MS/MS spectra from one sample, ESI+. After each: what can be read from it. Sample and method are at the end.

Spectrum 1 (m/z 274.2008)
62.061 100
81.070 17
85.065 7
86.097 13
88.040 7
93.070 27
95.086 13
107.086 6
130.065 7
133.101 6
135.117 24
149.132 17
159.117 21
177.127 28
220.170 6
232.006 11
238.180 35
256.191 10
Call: C14H28NO4+; most likely C14H27NO4 as [M+H]+. No structure assigned. Retention 6.6 min.
Peaks: 256.191 = C14H26NO3+ (H2O lost) | 238.180 = C14H24NO2+ (2 H2O lost) | 220.170 = C14H22NO+ (3 H2O lost) | 177.127 = C12H17O+ (C2H11NO3 lost) | 159.117 = C12H15+ | 149.132 = C11H17+ | 135.117 = C10H15+ | 133.101 = C10H13+ | 130.065 = C9H8N+ | 107.086 = C8H11+ | 95.086 = C7H11+ | 93.070 = C7H9+ | 88.040 = C3H6NO2+ | 86.097 = C5H12N+ | 85.065 = C5H9O+ | 81.070 = C6H9+ | 62.061 = C2H8NO+

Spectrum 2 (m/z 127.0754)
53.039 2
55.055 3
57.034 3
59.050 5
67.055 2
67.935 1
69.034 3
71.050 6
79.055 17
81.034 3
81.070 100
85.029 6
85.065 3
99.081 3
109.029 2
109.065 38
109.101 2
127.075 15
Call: C7H11O2+; most likely C7H10O2 as [M+H]+. No structure assigned. Retention 6.6 min.
Peaks: 127.075 = C7H11O2+ precursor | 109.065 = C7H9O+ (H2O lost) | 85.029 = C4H5O2+ (C3H6 lost) | 81.070 = C6H9+ (CH2O2 lost) | 79.055 = C6H7+ (CH4O2 lost) | 71.050 = C4H7O+ (C3H4O lost) | 59.050 = C3H7O+ (C4H4O lost)

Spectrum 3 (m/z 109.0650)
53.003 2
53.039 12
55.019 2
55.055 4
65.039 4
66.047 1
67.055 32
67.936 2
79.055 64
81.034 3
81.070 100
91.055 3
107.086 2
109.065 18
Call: Ion formula C7H9O+; adduct and structure open. Retention 6.6 min.
Peaks: 109.065 = C7H9O+ precursor | 81.070 = C6H9+ (CO lost) | 79.055 = C6H7+ (CH2O lost) | 67.055 = C5H7+ (C2H2O lost) | 53.039 = C4H5+ (C3H4O lost)

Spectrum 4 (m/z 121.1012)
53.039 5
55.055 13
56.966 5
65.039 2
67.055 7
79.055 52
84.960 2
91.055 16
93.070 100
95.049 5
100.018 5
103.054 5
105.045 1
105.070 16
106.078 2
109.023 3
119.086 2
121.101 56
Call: Ion formula C9H13+; adduct and structure open. Retention 6.6 min.
Peaks: 121.101 = C9H13+ precursor | 105.070 = C8H9+ (CH4 lost) | 93.070 = C7H9+ (C2H4 lost) | 91.055 = C7H7+ (C2H6 lost) | 79.055 = C6H7+ (C3H6 lost) | 67.055 = C5H7+ (C4H6 lost) | 55.055 = C4H7+ (C5H6 lost) | 53.039 = C4H5+ (C5H8 lost)

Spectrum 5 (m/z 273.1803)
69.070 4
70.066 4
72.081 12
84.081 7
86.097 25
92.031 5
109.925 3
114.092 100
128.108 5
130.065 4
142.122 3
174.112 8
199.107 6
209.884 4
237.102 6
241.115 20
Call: C13H25N2O4+; most likely C13H24N2O4 as [M+H]+. No structure assigned. Class: Carboxylic acids and derivatives. Retention 6.6 min.
Peaks: 174.112 = C8H16NO3+ (C5H9NO lost) | 128.108 = C7H14NO+ | 114.092 = C6H12NO+ | 86.097 = C5H12N+ | 84.081 = C5H10N+ | 72.081 = C4H10N+ | 70.066 = C4H8N+

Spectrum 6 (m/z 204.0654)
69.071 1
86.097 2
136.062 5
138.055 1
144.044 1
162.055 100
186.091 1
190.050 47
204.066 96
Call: C11H10NO3+; most likely C11H9NO3 as [M+H]+. No structure assigned. Retention 6.7 min.
Candidates for C11H9NO3 [M+H]+, with the chance of each: methyl 4-oxo-1H-quinoline-2-carboxylate, COC(=O)c1cc(=O)c2ccccc2[nH]1 (21%) | something else (79%)
Peaks: 204.066 = C11H10NO3+ precursor | 190.050 = C10H8NO3+ (CH2 lost) | 162.055 = C9H8NO2+ (C2H2O lost)

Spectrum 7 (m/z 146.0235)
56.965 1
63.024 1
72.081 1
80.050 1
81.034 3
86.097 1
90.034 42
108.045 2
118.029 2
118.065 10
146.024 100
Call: Ion formula C8H4NO2+; adduct and structure open. Retention 6.7 min.
Candidates for C8H5NO3 [M+H-H2O]+, with the chance of each: 2H-3,1-Benzoxazine-2,4(1H)-dione, O=c1[nH]c2ccccc2c(=O)o1 (30%) | 2-cyanatobenzoic acid, N#COc1ccccc1C(=O)O (5%) | 2-isocyanatobenzoic acid, O=C=Nc1ccccc1C(=O)O (4%) | something else (61%)
Peaks: 146.024 = C8H4NO2+ precursor | 90.034 = C6H4N+ (C2O2 lost)

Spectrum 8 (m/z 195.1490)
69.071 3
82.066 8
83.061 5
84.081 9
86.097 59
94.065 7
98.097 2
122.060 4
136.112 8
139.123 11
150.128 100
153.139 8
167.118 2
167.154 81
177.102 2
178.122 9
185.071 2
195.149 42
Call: Ion formula C11H19N2O+; adduct and structure open. Retention 6.7 min.
Peaks: 195.149 = C11H19N2O+ precursor | 178.122 = C11H16NO+ (NH3 lost) | 167.154 = C10H19N2+ (CO lost) | 153.139 = C9H17N2+ (C2H2O lost) | 150.128 = C10H16N+ (CH3NO lost) | 139.123 = C8H15N2+ (C3H4O lost) | 136.112 = C9H14N+ (C2H5NO lost) | 94.065 = C6H8N+ | 86.097 = C5H12N+ | 84.081 = C5H10N+ | 83.061 = C4H7N2+ | 82.066 = C5H8N+

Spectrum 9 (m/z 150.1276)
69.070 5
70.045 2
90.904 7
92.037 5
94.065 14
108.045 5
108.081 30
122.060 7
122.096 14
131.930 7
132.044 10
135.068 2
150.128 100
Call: Ion formula C10H16N+; adduct and structure open. Retention 6.7 min.
Peaks: 150.128 = C10H16N+ precursor | 122.096 = C8H12N+ (C2H4 lost) | 108.081 = C7H10N+ (C3H6 lost) | 94.065 = C6H8N+ (C4H8 lost) | 69.070 = C5H9+ (C5H7N lost)

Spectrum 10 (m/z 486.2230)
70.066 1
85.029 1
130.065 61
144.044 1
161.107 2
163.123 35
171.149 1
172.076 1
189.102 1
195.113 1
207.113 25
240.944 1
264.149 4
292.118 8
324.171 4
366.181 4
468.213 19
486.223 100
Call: C25H32N3O7+; most likely C25H31N3O7 as [M+H]+. No structure assigned. Retention 6.7 min.
Peaks: 486.223 = C25H32N3O7+ precursor | 324.171 = C19H22N3O2+ | 292.118 = C15H18NO5+ | 207.113 = C11H15N2O2+ | 163.123 = C10H15N2+ | 130.065 = C9H8N+

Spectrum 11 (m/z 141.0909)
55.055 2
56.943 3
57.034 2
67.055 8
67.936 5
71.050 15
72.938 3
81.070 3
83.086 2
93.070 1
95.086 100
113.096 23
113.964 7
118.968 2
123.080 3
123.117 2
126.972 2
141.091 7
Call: Ion formula C8H13O2+; adduct and structure open. Retention 6.7 min.
Peaks: 141.091 = C8H13O2+ precursor | 113.096 = C7H13O+ (CO lost) | 95.086 = C7H11+ (CH2O2 lost) | 71.050 = C4H7O+ (C4H6O lost) | 67.055 = C5H7+ (C3H6O2 lost)

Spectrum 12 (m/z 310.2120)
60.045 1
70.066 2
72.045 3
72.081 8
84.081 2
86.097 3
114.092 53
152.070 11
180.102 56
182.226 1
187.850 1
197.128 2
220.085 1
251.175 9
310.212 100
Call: Ion formula C16H28N3O3+; adduct and structure open. Retention 6.7 min.
Peaks: 310.212 = C16H28N3O3+ precursor | 251.175 = C14H23N2O2+ (C2H5NO lost) | 180.102 = C10H14NO2+ | 152.070 = C8H10NO2+ | 114.092 = C6H12NO+ | 86.097 = C5H12N+ | 72.081 = C4H10N+ | 72.045 = C3H6NO+

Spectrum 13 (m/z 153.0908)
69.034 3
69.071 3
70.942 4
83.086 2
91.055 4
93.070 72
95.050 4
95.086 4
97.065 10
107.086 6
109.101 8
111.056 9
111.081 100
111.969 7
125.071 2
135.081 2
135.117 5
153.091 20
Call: Ion formula C9H13O2+; adduct and structure open. Retention 6.7 min.
Peaks: 153.091 = C9H13O2+ precursor | 111.081 = C7H11O+ (C2H2O lost) | 109.101 = C8H13+ (CO2 lost) | 107.086 = C8H11+ (CH2O2 lost) | 97.065 = C6H9O+ (C3H4O lost) | 93.070 = C7H9+ (C2H4O2 lost) | 91.055 = C7H7+ (C2H6O2 lost)

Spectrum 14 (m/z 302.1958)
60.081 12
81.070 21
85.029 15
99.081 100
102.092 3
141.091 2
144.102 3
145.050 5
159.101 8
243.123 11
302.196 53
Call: C15H28NO5+; most likely C15H27NO5 as [M+H]+. No structure assigned. Retention 6.7 min.
Candidates for C15H27NO5 [M+H]+, with the chance of each: CC1CCCC(CC(=O)OC(CC(=O)[O-])C[N+](C)(C)C)O1 (in silico) (12%) | CCC1CCC(CC(=O)OC(CC(=O)[O-])C[N+](C)(C)C)O1 (in silico) (3%) | something else (85%)
Peaks: 302.196 = C15H28NO5+ precursor | 243.123 = C12H19O5+ (C3H9N lost) | 159.101 = C8H15O3+ | 145.050 = C6H9O4+ | 99.081 = C6H11O+ | 85.029 = C4H5O2+ | 81.070 = C6H9+ | 60.081 = C3H10N+

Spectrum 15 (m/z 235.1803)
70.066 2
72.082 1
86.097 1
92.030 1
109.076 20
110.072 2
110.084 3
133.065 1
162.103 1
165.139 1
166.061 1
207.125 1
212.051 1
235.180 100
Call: C14H23N2O+; most likely C14H22N2O as [M+H]+. No structure assigned. Retention 6.7 min.
Peaks: 235.180 = C14H23N2O+ precursor | 165.139 = C10H17N2+ (C4H6O lost) | 109.076 = C6H9N2+ | 86.097 = C5H12N+ | 70.066 = C4H8N+

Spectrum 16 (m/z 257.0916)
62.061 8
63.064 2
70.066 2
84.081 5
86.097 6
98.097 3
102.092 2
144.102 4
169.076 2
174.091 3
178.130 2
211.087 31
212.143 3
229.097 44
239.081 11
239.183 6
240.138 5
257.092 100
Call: C14H13N2O3+; most likely C14H12N2O3 as [M+H]+. No structure assigned. Retention 6.8 min.
Peaks: 257.092 = C14H13N2O3+ precursor | 239.081 = C14H11N2O2+ (H2O lost) | 229.097 = C13H13N2O2+ (CO lost) | 211.087 = C13H11N2O+ (CH2O2 lost) | 169.076 = C11H9N2+ (C3H4O3 lost)

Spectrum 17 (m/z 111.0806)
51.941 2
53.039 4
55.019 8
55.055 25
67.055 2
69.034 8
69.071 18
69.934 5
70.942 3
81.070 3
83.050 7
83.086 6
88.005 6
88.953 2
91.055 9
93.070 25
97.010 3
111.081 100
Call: Ion formula C7H11O+; adduct and structure open. May be an in-source fragment. Retention 6.8 min.
Peaks: 111.081 = C7H11O+ precursor | 93.070 = C7H9+ (H2O lost) | 83.086 = C6H11+ (CO lost) | 83.050 = C5H7O+ (C2H4 lost) | 81.070 = C6H9+ (CH2O lost) | 69.071 = C5H9+ (C2H2O lost) | 69.034 = C4H5O+ (C3H6 lost) | 67.055 = C5H7+ (C2H4O lost) | 55.055 = C4H7+ (C3H4O lost) | 55.019 = C3H3O+ (C4H8 lost) | 53.039 = C4H5+ (C3H6O lost)

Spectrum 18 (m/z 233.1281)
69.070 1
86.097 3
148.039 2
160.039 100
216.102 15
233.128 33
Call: C13H17N2O2+; most likely C13H16N2O2 as [M+H]+. No structure assigned. Class: Isoindoles and derivatives. Retention 6.8 min.
Candidates for C13H16N2O2 [M+H]+, with the chance of each: 2-(5-aminopentyl)isoindole-1,3-dione, NCCCCCN1C(=O)c2ccccc2C1=O (60%) | something else (40%)
Peaks: 233.128 = C13H17N2O2+ precursor | 216.102 = C13H14NO2+ (NH3 lost) | 160.039 = C9H6NO2+ (C4H11N lost)

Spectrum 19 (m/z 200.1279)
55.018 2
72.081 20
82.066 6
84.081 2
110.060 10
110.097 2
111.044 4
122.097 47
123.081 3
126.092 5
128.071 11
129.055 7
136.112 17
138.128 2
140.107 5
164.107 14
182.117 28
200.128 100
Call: Ion formula C10H18NO3+; adduct and structure open. Retention 6.8 min.
Peaks: 200.128 = C10H18NO3+ precursor | 182.117 = C10H16NO2+ (H2O lost) | 164.107 = C10H14NO+ (2 H2O lost) | 140.107 = C8H14NO+ (C2H4O2 lost) | 138.128 = C9H16N+ (CH2O3 lost) | 136.112 = C9H14N+ (CH2O2 + H2O lost) | 129.055 = C6H9O3+ (C4H9N lost) | 128.071 = C6H10NO2+ (C4H8O lost) | 126.092 = C7H12NO+ (C3H6O2 lost) | 123.081 = C8H11O+ (C2H7NO2 lost) | 122.097 = C8H12N+ (C2H6O3 lost) | 111.044 = C6H7O2+ (C4H11NO lost) | 110.097 = C7H12N+ (C3H6O3 lost) | 110.060 = C6H8NO+ (C4H10O2 lost) | 84.081 = C5H10N+ | 82.066 = C5H8N+ | 72.081 = C4H10N+ | 55.018 = C3H3O+

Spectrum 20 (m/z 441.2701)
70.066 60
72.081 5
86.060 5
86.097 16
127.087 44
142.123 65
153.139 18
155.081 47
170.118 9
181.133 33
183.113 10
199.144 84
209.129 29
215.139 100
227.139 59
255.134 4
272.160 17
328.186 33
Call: C21H37N4O6+; most likely C21H36N4O6 as [M+H]+. No structure assigned. Retention 6.8 min.
Peaks: 255.134 = C12H19N2O4+ | 227.139 = C11H19N2O3+ | 215.139 = C10H19N2O3+ | 209.129 = C11H17N2O2+ | 199.144 = C10H19N2O2+ | 183.113 = C9H15N2O2+ | 181.133 = C10H17N2O+ | 170.118 = C9H16NO2+ | 155.081 = C7H11N2O2+ | 153.139 = C9H17N2+ | 142.123 = C8H16NO+ | 127.087 = C6H11N2O+ | 86.097 = C5H12N+ | 86.060 = C4H8NO+ | 72.081 = C4H10N+ | 70.066 = C4H8N+

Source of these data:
Organism: Caenorhabditis elegans
MS platform: Q Exactive HF
Method: MS2 acquisition: top5
Material: spent medium (exo-metabolome)
Genotype: wild type (N2)
Study: Modular metabolite assembly in C. elegans depends on carboxylesterases and formation of lysosome-related organelles
Keywords: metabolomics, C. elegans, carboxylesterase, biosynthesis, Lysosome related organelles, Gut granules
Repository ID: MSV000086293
